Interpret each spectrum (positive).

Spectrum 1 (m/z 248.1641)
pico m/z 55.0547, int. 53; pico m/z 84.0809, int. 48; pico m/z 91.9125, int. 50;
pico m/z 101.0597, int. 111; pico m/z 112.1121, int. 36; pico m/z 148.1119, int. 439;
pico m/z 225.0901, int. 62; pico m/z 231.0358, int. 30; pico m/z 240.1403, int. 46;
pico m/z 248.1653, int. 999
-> The ion is C15H22NO2+. (p = 0.99). Observed at 2.4 min.
Peaks: 248.1653 precursor | 148.1119 C10H14N+ | 112.1121 C7H14N+ | 101.0597 C5H9O2+ | 84.0809 C5H10N+ | 55.0547 C4H7+

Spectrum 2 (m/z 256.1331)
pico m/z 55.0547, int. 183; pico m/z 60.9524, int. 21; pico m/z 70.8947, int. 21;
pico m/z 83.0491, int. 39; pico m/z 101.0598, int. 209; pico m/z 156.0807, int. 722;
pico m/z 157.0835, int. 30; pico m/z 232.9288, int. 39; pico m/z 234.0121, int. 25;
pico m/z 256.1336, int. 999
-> Likely formula C16H18NO2 ([M]+, ion C16H18NO2+). (p = 0.95). Observed at 2.5 min.
Peaks: 256.1336 precursor | 156.0807 C11H10N+ | 101.0598 C5H9O2+ | 83.0491 C5H7O+ | 55.0547 C4H7+
Chance of each structure for C16H18NO2 [M]+: 0.18 O=C(O)CCCC[n+]1ccc(-c2ccccc2)cc1 (in silico) | 0.03 O=C(O)CCCC[n+]1cccc(-c2ccccc2)c1 (in silico) | 0.79 not listed

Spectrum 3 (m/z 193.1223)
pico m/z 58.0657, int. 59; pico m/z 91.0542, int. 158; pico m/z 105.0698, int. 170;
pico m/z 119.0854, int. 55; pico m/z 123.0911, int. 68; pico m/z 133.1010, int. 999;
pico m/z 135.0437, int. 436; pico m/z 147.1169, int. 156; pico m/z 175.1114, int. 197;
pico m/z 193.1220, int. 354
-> The ion is C12H17O2+. (p = 1.00). Observed at 2.5 min.
Peaks: 193.1220 precursor | 175.1114 C12H15O+ loss of H2O | 147.1169 C11H15+ loss of CH2O2 | 135.0437 C8H7O2+ loss of C4H10 | 133.1010 C10H13+ loss of C2H4O2 | 119.0854 C9H11+ loss of C3H6O2 | 105.0698 C8H9+ loss of C4H8O2 | 91.0542 C7H7+

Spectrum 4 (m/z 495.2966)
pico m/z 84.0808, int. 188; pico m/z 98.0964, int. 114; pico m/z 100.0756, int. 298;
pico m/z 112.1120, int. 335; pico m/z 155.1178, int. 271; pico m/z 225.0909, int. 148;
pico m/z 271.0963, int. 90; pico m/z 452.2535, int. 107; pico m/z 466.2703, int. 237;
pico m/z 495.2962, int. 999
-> Likely formula C28H38N4O4 ([M+H]+, ion C28H39N4O4+). Likely class: Macrolactams. (p = 0.96). Observed at 2.5 min.
Peaks: 495.2962 precursor | 466.2703 C27H36N3O4+ loss of CH3N | 452.2535 C26H34N3O4+ loss of C2H5N | 271.0963 C16H15O4+ | 225.0909 C15H13O2+ | 155.1178 C8H15N2O+ | 112.1120 C7H14N+ | 100.0756 C5H10NO+ | 98.0964 C6H12N+ | 84.0808 C5H10N+
Chance of each structure for C28H38N4O4 [M+H]+: 0.17 O=C1CC2NCCCNCCCCN(CCCN1)C(=O)CCc1ccc(O)c(c1)Oc1ccc2cc1 (in silico) | 0.03 O=C1CC2NCCCNCCCCN(CCCN1)C(=O)C(Cc1ccc(O)cc1)c1cc2ccc1O (in silico) | 0.80 not listed

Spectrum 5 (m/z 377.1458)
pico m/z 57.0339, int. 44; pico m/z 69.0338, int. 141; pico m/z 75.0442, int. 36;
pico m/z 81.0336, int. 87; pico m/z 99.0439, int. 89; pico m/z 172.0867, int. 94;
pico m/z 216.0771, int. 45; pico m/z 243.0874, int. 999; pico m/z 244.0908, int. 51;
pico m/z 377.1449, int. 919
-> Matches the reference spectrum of Riboflavin. Formula C17H20N4O6, ion [M+H]+, structure Cc1cc2nc3c(O)nc(=O)nc-3n(CC(O)C(O)C(O)CO)c2cc1C. Observed at 2.5 min.
Peaks: 377.1449 precursor | 243.0874 C12H11N4O2+ | 216.0771 C11H10N3O2+ | 172.0867 C10H10N3+ | 99.0439 C5H7O2+ | 81.0336 C5H5O+ | 75.0442 C3H7O2+ | 69.0338 C4H5O+ | 57.0339 C3H5O+

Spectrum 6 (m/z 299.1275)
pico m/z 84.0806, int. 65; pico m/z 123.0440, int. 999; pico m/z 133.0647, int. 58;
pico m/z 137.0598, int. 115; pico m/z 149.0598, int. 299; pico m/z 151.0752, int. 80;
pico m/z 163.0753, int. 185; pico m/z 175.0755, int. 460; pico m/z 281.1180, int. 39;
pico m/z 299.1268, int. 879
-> The ion is C18H19O4+. (p = 1.00). Observed at 2.5 min.
Peaks: 299.1268 precursor | 175.0755 C11H11O2+ | 163.0753 C10H11O2+ | 151.0752 C9H11O2+ | 149.0598 C9H9O2+ | 137.0598 C8H9O2+ | 133.0647 C9H9O+ | 123.0440 C7H7O2+

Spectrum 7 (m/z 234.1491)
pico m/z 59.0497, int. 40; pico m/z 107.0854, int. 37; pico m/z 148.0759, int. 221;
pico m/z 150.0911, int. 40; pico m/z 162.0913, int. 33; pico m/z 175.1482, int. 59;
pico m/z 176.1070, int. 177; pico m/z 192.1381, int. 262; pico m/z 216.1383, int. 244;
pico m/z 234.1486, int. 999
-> The ion is C14H20NO2+. (p = 0.99). Observed at 2.6 min.
Peaks: 234.1486 precursor | 216.1383 C14H18NO+ loss of H2O | 192.1381 C12H18NO+ loss of C2H2O | 176.1070 C11H14NO+ loss of C3H6O | 175.1482 C13H19+ loss of CHNO2 | 162.0913 C10H12NO+ loss of C4H8O | 150.0911 C9H12NO+ loss of C5H8O | 148.0759 C9H10NO+ loss of C5H10O | 107.0854 C8H11+ | 59.0497 C3H7O+

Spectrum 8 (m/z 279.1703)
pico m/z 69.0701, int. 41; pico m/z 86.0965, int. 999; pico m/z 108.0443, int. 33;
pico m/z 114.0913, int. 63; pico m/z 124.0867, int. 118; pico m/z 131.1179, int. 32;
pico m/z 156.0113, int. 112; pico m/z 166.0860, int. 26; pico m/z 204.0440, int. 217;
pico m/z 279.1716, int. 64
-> Likely formula C15H22N2O3 ([M+H]+, ion C15H23N2O3+). Likely class: Carboxylic acids and derivatives. (p = 0.99). Observed at 2.6 min.
Peaks: 279.1716 precursor | 114.0913 C6H12NO+ | 86.0965 C5H12N+ | 69.0701 C5H9+
Chance of each structure for C15H22N2O3 [M+H]+: 0.16 H-Ile-Phe, CCC(C)C(N)C(=O)NC(Cc1ccccc1)C(=O)O | 0.12 H-Leu-Phe-OH, CC(C)CC(N)C(=O)NC(Cc1ccccc1)C(=O)O | 0.72 not listed

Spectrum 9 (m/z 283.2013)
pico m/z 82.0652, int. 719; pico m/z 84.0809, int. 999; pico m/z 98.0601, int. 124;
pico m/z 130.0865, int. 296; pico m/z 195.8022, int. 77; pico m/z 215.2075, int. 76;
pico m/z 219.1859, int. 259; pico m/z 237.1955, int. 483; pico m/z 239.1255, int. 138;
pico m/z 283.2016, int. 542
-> The ion is C15H27N2O3+. Likely class: Carboxylic acids and derivatives. (p = 0.96). Observed at 2.6 min.
Peaks: 283.2016 precursor | 237.1955 C14H25N2O+ loss of CH2O2 | 219.1859 C14H23N2+ loss of CH2O2 + H2O | 130.0865 C6H12NO2+ | 98.0601 C5H8NO+ | 84.0809 C5H10N+ | 82.0652 C5H8N+

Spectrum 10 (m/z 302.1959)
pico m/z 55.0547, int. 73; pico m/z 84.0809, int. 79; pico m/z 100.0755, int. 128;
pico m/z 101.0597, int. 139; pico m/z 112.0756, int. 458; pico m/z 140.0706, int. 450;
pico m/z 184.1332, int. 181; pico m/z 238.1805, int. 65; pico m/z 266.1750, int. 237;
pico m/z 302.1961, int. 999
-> Likely formula C15H27NO5 ([M+H]+, ion C15H28NO5+). Likely class: Fatty Acyls. (p = 0.93). Observed at 2.6 min.
Peaks: 302.1961 precursor | 266.1750 C15H24NO3+ loss of 2 H2O | 238.1805 C14H24NO2+ loss of CH2O2 + H2O | 184.1332 C10H18NO2+ | 140.0706 C7H10NO2+ | 112.0756 C6H10NO+ | 101.0597 C5H9O2+ | 100.0755 C5H10NO+ | 84.0809 C5H10N+ | 55.0547 C4H7+

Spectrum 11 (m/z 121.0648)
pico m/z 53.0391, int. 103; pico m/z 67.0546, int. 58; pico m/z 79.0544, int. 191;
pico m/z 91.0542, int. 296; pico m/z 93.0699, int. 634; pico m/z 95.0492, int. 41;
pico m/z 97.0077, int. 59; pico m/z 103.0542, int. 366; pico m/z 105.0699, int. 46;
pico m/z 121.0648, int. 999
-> The ion is C8H9O+. Likely class: Benzene and substituted derivatives. (p = 1.00). Observed at 2.7 min.
Peaks: 121.0648 precursor | 103.0542 C8H7+ loss of H2O | 95.0492 C6H7O+ loss of C2H2 | 93.0699 C7H9+ loss of CO | 91.0542 C7H7+ loss of CH2O | 79.0544 C6H7+ loss of C2H2O | 67.0546 C5H7+ loss of C3H2O | 53.0391 C4H5+ loss of C4H4O

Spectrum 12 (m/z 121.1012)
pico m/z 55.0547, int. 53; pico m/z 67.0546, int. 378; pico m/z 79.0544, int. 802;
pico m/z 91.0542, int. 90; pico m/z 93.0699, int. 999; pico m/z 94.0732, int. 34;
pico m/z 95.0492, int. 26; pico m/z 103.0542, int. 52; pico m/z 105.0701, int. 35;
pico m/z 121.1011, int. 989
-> The ion is C9H13+. (p = 1.00). Observed at 2.7 min.
Peaks: 121.1011 precursor | 93.0699 C7H9+ loss of C2H4 | 91.0542 C7H7+ loss of C2H6 | 79.0544 C6H7+ loss of C3H6 | 67.0546 C5H7+ loss of C4H6 | 55.0547 C4H7+ loss of C5H6

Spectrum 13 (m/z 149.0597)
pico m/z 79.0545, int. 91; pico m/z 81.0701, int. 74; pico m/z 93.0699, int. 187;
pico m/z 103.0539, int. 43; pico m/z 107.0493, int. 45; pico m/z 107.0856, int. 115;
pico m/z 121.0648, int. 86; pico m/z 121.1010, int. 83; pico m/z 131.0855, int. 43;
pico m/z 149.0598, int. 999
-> The ion is C9H9O2+. (p = 1.00). Observed at 2.7 min.
Peaks: 149.0598 precursor | 121.0648 C8H9O+ loss of CO | 107.0493 C7H7O+ loss of C2H2O | 103.0539 C8H7+ loss of CH2O2 | 93.0699 C7H9+ loss of C2O2 | 79.0545 C6H7+ loss of C3H2O2

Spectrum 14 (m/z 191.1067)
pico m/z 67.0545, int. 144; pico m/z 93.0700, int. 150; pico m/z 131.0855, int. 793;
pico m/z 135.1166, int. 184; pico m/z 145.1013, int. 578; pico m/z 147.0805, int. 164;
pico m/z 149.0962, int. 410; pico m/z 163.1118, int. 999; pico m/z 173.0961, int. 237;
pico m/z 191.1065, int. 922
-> The ion is C12H15O2+. (p = 1.00). Observed at 2.7 min.
Peaks: 191.1065 precursor | 173.0961 C12H13O+ loss of H2O | 163.1118 C11H15O+ loss of CO | 149.0962 C10H13O+ loss of C2H2O | 147.0805 C10H11O+ loss of C2H4O | 145.1013 C11H13+ loss of CH2O2 | 135.1166 C10H15+ loss of C2O2 | 131.0855 C10H11+ loss of C2H4O2 | 93.0700 C7H9+ loss of C5H6O2 | 67.0545 C5H7+

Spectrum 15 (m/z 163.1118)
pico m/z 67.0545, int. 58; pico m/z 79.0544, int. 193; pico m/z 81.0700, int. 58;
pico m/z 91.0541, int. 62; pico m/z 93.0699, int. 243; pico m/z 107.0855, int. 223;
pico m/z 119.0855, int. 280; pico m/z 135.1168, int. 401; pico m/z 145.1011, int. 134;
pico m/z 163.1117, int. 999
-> The ion is C11H15O+. (p = 1.00). Observed at 2.7 min.
Peaks: 163.1117 precursor | 145.1011 C11H13+ loss of H2O | 135.1168 C10H15+ loss of CO | 119.0855 C9H11+ loss of C2H4O | 107.0855 C8H11+ loss of C3H4O | 93.0699 C7H9+ loss of C4H6O | 91.0541 C7H7+ loss of C4H8O | 81.0700 C6H9+ loss of C5H6O | 79.0544 C6H7+ loss of C5H8O | 67.0545 C5H7+ loss of C6H8O

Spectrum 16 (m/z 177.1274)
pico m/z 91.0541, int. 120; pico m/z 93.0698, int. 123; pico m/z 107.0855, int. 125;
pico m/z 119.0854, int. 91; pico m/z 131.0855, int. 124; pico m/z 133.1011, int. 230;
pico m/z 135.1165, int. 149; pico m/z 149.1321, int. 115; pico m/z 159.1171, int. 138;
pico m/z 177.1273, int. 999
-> The ion is C12H17O+. (p = 1.00). Observed at 2.7 min.
Peaks: 177.1273 precursor | 159.1171 C12H15+ loss of H2O | 149.1321 C11H17+ loss of CO | 135.1165 C10H15+ loss of C2H2O | 133.1011 C10H13+ loss of C2H4O | 131.0855 C10H11+ loss of C2H6O | 119.0854 C9H11+ loss of C3H6O | 107.0855 C8H11+ loss of C4H6O | 93.0698 C7H9+ loss of C5H8O | 91.0541 C7H7+ loss of C5H10O

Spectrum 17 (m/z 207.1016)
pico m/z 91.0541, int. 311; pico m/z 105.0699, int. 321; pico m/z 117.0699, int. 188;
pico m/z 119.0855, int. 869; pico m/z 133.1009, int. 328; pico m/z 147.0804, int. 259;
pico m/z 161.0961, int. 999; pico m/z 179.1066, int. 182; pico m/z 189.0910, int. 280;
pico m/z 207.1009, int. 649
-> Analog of 2-Methyl-3-methoxy-4-phenylbutyric acid (COC(Cc1ccccc1)C(C)C(=O)O); mass difference -2.0157, -H2. Likely C12H14O3, observed as [M+H]+. The scaffold is a hypothesis. Observed at 2.7 min.
Peaks: 207.1009 precursor | 189.0910 C12H13O2+ loss of H2O | 179.1066 C11H15O2+ loss of CO | 161.0961 C11H13O+ loss of CH2O2 | 147.0804 C10H11O+ loss of C2H4O2 | 133.1009 C10H13+ loss of C2H2O3 | 119.0855 C9H11+ loss of C3H4O3 | 117.0699 C9H9+ loss of C3H6O3 | 105.0699 C8H9+ | 91.0541 C7H7+

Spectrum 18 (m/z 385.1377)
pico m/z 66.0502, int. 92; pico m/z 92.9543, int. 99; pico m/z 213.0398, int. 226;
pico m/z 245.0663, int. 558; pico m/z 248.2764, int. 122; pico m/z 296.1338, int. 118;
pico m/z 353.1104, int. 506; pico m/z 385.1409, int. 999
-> No confident match or formula. Observed at 2.7 min.

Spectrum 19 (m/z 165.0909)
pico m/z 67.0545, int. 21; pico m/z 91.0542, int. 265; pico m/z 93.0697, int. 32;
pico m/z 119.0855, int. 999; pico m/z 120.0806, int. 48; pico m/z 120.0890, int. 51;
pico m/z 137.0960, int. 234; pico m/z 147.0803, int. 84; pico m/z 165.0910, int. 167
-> The ion is C10H13O2+. (p = 1.00). Observed at 2.7 min.
Peaks: 165.0910 precursor | 147.0803 C10H11O+ loss of H2O | 137.0960 C9H13O+ loss of CO | 119.0855 C9H11+ loss of CH2O2 | 91.0542 C7H7+ loss of C3H6O2

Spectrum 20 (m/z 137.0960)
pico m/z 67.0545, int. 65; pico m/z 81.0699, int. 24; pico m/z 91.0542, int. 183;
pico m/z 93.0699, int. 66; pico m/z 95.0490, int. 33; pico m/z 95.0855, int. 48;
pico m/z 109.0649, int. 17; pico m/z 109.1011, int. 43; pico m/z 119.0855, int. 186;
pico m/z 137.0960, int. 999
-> The ion is C9H13O+. (p = 1.00). Observed at 2.7 min.
Peaks: 137.0960 precursor | 119.0855 C9H11+ loss of H2O | 109.1011 C8H13+ loss of CO | 109.0649 C7H9O+ loss of C2H4 | 95.0855 C7H11+ loss of C2H2O | 95.0490 C6H7O+ loss of C3H6 | 93.0699 C7H9+ loss of C2H4O | 91.0542 C7H7+ loss of C2H6O | 81.0699 C6H9+ loss of C3H4O | 67.0545 C5H7+ loss of C4H6O

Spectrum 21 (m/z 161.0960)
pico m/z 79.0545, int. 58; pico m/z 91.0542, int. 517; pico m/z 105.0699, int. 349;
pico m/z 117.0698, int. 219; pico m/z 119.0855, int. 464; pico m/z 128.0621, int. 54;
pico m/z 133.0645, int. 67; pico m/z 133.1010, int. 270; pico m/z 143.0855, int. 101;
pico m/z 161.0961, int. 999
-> The ion is C11H13O+. (p = 1.00). Observed at 2.8 min.
Peaks: 161.0961 precursor | 143.0855 C11H11+ loss of H2O | 133.1010 C10H13+ loss of CO | 133.0645 C9H9O+ loss of C2H4 | 128.0621 C10H8+• | 119.0855 C9H11+ loss of C2H2O | 117.0698 C9H9+ loss of C2H4O | 105.0699 C8H9+ loss of C3H4O | 91.0542 C7H7+ loss of C4H6O | 79.0545 C6H7+ loss of C5H6O

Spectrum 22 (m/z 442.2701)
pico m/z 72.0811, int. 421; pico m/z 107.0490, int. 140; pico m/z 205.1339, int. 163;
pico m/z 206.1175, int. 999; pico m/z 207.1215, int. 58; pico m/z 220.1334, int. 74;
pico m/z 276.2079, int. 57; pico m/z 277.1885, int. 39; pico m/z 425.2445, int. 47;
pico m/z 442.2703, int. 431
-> Likely formula C25H35N3O4 ([M+H]+, ion C25H36N3O4+). Likely class: Phenols. (p = 0.97). Observed at 2.8 min.
Peaks: 442.2703 precursor | 425.2445 C25H33N2O4+ loss of NH3 | 276.2079 C16H26N3O+ | 220.1334 C13H18NO2+ | 206.1175 C12H16NO2+ | 205.1339 C12H17N2O+ | 107.0490 C7H7O+ | 72.0811 C4H10N+
Chance of each structure for C25H35N3O4 [M+H]+: 0.17 NCCCCN(CCCNC(=O)CCc1ccc(O)cc1)C(=O)CCc1ccc(O)cc1 (in silico) | 0.03 O=C(CCc1ccc(O)cc1)NCCCCNCCCNC(=O)CCc1ccc(O)cc1 (in silico) | 0.80 not listed

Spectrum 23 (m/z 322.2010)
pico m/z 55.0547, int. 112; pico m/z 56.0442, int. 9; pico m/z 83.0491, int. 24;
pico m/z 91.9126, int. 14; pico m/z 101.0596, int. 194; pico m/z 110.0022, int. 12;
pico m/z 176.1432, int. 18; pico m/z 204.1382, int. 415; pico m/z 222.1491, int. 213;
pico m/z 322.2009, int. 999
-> The ion is C18H28NO4+. (p = 1.00). Observed at 2.8 min.
Peaks: 322.2009 precursor | 222.1491 C13H20NO2+ | 204.1382 C13H18NO+ | 176.1432 C12H18N+ | 101.0596 C5H9O2+ | 83.0491 C5H7O+ | 55.0547 C4H7+

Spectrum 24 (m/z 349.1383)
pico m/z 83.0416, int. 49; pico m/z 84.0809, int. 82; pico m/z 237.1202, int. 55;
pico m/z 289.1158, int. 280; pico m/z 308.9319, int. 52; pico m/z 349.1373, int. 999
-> No confident match or formula. Observed at 2.8 min.

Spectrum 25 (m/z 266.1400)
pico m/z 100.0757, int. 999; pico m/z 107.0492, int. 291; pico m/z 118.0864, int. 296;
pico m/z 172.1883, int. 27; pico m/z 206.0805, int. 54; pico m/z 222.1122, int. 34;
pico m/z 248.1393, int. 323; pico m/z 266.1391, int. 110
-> The ion is C14H20NO4+. (p = 1.00). Observed at 2.8 min.
Peaks: 266.1391 precursor | 206.0805 C11H12NO3+ loss of C3H8O | 118.0864 C5H12NO2+ | 107.0492 C7H7O+ | 100.0757 C5H10NO+

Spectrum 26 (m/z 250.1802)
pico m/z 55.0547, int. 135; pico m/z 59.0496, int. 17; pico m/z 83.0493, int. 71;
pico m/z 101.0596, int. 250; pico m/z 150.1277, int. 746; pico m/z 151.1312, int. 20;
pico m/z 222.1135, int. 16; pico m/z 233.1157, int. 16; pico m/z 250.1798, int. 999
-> The ion is C15H24NO2+. (p = 1.00). Observed at 2.9 min.
Peaks: 250.1798 precursor | 150.1277 C10H16N+ | 101.0596 C5H9O2+ | 83.0493 C5H7O+ | 55.0547 C4H7+

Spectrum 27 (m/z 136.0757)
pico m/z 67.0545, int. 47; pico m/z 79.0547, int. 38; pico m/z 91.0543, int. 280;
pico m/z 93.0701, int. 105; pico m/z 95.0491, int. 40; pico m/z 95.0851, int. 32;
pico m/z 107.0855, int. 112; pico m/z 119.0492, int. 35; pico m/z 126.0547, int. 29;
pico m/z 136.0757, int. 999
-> The ion is C8H10NO+. (p = 1.00). Observed at 2.9 min.
Peaks: 136.0757 precursor | 119.0492 C8H7O+ loss of NH3 | 95.0491 C6H7O+ loss of C2H3N | 93.0701 C7H9+ loss of HNCO | 91.0543 C7H7+ loss of CH3NO | 79.0547 C6H7+ loss of C2H3NO | 67.0545 C5H7+ loss of C3H3NO

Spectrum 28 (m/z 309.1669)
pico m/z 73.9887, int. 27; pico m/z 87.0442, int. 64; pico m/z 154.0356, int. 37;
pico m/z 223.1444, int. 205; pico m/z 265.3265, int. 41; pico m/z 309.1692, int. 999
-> No confident match or formula. Observed at 2.9 min.

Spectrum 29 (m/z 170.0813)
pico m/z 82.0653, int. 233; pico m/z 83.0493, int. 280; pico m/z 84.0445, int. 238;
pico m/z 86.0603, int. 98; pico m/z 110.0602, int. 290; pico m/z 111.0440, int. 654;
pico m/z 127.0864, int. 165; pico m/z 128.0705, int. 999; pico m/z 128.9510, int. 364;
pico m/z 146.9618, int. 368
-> The ion is C8H12NO3+. (p = 1.00). Observed at 3.0 min.
Peaks: 128.0705 C6H10NO2+ loss of C2H2O | 111.0440 C6H7O2+ loss of C2H5NO | 110.0602 C6H8NO+ loss of C2H4O2 | 86.0603 C4H8NO+ loss of C4H4O2 | 84.0445 C4H6NO+ loss of C4H6O2 | 83.0493 C5H7O+ loss of C3H5NO2 | 82.0653 C5H8N+ loss of C3H4O3

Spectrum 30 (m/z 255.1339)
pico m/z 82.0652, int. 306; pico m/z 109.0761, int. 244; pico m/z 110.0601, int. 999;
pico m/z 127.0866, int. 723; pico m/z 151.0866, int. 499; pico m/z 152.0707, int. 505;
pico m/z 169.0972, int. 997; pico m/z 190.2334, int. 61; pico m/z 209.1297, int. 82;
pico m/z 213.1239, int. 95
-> Tentative composition C12H19N2O4+. (p = 0.53). Observed at 3.0 min.
Peaks: 213.1239 C10H17N2O3+ loss of C2H2O | 169.0972 C8H13N2O2+ loss of C4H6O2 | 152.0707 C8H10NO2+ | 151.0866 C8H11N2O+ | 127.0866 C6H11N2O+ | 110.0601 C6H8NO+ | 109.0761 C6H9N2+ | 82.0652 C5H8N+

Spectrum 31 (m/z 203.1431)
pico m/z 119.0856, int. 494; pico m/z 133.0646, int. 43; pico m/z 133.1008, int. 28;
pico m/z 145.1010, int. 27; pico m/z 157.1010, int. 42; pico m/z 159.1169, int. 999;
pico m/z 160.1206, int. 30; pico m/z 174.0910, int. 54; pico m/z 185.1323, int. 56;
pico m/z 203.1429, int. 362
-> The ion is C14H19O+. May be an in-source fragment. (p = 0.99). Observed at 3.0 min.
Peaks: 203.1429 precursor | 185.1323 C14H17+ loss of H2O | 159.1169 C12H15+ loss of C2H4O | 157.1010 C12H13+ loss of C2H6O | 133.0646 C9H9O+ loss of C5H10 | 119.0856 C9H11+ loss of C5H8O

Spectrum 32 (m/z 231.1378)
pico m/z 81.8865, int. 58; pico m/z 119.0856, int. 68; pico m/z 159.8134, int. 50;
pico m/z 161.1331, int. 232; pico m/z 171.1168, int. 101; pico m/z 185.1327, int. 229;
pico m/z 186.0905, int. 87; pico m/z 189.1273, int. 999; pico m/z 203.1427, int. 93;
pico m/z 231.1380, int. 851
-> The ion is C15H19O2+. (p = 1.00). Observed at 3.0 min.
Peaks: 231.1380 precursor | 203.1427 C14H19O+ loss of CO | 189.1273 C13H17O+ loss of C2H2O | 185.1327 C14H17+ loss of CH2O2 | 171.1168 C13H15+ loss of C2H4O2 | 161.1331 C12H17+ loss of C3H2O2 | 119.0856 C9H11+

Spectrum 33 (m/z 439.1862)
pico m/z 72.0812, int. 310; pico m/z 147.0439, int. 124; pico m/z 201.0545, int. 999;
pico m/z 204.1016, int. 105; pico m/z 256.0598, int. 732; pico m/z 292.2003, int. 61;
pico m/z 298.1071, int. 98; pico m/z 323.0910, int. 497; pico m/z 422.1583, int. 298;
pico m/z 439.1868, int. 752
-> Tentative composition C24H27N2O6+. (p = 0.88). Observed at 3.0 min.
Peaks: 439.1868 precursor | 422.1583 C24H24NO6+ loss of NH3 | 323.0910 C19H15O5+ | 298.1071 C17H16NO4+ | 256.0598 C14H10NO4+ | 204.1016 C12H14NO2+ | 201.0545 C12H9O3+ | 147.0439 C9H7O2+ | 72.0812 C4H10N+

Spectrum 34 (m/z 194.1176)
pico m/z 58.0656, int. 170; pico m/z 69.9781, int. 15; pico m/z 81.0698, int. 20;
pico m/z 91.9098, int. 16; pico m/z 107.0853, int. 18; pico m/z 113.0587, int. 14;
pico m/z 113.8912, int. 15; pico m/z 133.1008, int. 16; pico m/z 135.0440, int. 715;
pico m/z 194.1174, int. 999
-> The ion is C11H16NO2+. (p = 1.00). Observed at 3.0 min.
Peaks: 194.1174 precursor | 135.0440 C8H7O2+ loss of C3H9N | 58.0656 C3H8N+
Chance of each structure for C11H16NO2 [M]+: 0.30 (4-carboxyphenyl)methyl-trimethylazanium, C[N+](C)(C)Cc1ccc(C(=O)O)cc1 | 0.70 not listed

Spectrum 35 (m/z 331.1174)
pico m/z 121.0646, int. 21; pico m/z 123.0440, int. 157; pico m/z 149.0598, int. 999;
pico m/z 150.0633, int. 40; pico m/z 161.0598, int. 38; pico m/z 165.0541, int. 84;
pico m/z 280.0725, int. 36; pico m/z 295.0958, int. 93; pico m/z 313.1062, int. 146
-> Likely formula C18H18O6 ([M+H]+, ion C18H19O6+). Likely class: Furanoid lignans. (p = 0.99). Observed at 3.0 min.
Peaks: 313.1062 C18H17O5+ loss of H2O | 295.0958 C18H15O4+ loss of 2 H2O | 165.0541 C9H9O3+ | 149.0598 C9H9O2+ | 123.0440 C7H7O2+
Chance of each structure for C18H18O6 [M+H]+: 0.13 3,4-bis[(3,4-dihydroxyphenyl)methyl]oxolan-2-one, O=C1OCC(Cc2ccc(O)c(O)c2)C1Cc1ccc(O)c(O)c1 | 0.06 O=C1OCC(Cc2cc(O)cc(O)c2)C1Cc1cc(O)cc(O)c1 (in silico) | 0.81 not listed

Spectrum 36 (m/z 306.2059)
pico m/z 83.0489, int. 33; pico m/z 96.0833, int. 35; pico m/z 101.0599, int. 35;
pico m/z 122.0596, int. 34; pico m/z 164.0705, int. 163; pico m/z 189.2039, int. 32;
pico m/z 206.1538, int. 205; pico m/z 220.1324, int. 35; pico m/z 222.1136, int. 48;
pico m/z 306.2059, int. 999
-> The ion is C18H28NO3+. (p = 0.97). Observed at 3.0 min.
Peaks: 306.2059 precursor | 220.1324 C13H18NO2+ loss of C5H10O | 206.1538 C13H20NO+ | 164.0705 C9H10NO2+ | 122.0596 C7H8NO+ | 101.0599 C5H9O2+ | 83.0489 C5H7O+

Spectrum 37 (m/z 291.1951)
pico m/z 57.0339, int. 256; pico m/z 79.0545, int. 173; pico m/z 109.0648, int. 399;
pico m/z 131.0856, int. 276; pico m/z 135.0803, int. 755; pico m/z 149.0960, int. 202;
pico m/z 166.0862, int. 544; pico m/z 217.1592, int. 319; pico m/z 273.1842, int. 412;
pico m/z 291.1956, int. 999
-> The ion is C18H27O3+. (p = 1.00). Observed at 3.0 min.
Peaks: 291.1956 precursor | 273.1842 C18H25O2+ loss of H2O | 217.1592 C15H21O+ loss of C3H6O2 | 149.0960 C10H13O+ | 135.0803 C9H11O+ | 131.0856 C10H11+ | 109.0648 C7H9O+ | 79.0545 C6H7+ | 57.0339 C3H5O+

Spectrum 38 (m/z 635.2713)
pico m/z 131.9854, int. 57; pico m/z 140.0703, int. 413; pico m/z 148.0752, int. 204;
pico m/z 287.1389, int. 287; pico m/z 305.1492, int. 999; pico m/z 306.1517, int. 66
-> Unassigned. Observed at 3.1 min.

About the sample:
Sample origin: Mus musculus
Acquired on: Q Exactive
Social defeat: SHC
Treatment: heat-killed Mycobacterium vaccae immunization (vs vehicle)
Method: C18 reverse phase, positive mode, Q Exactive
Time: day 48
Strain: C57BL/6N
Material: feces
Latitude and longitude as deposited: 40.10 N, 107.25 W
Setting: chronic disruption of rhythms
Project: ONR Primary - Stool
Keywords: GNPS, stool, sleep, metabolomics
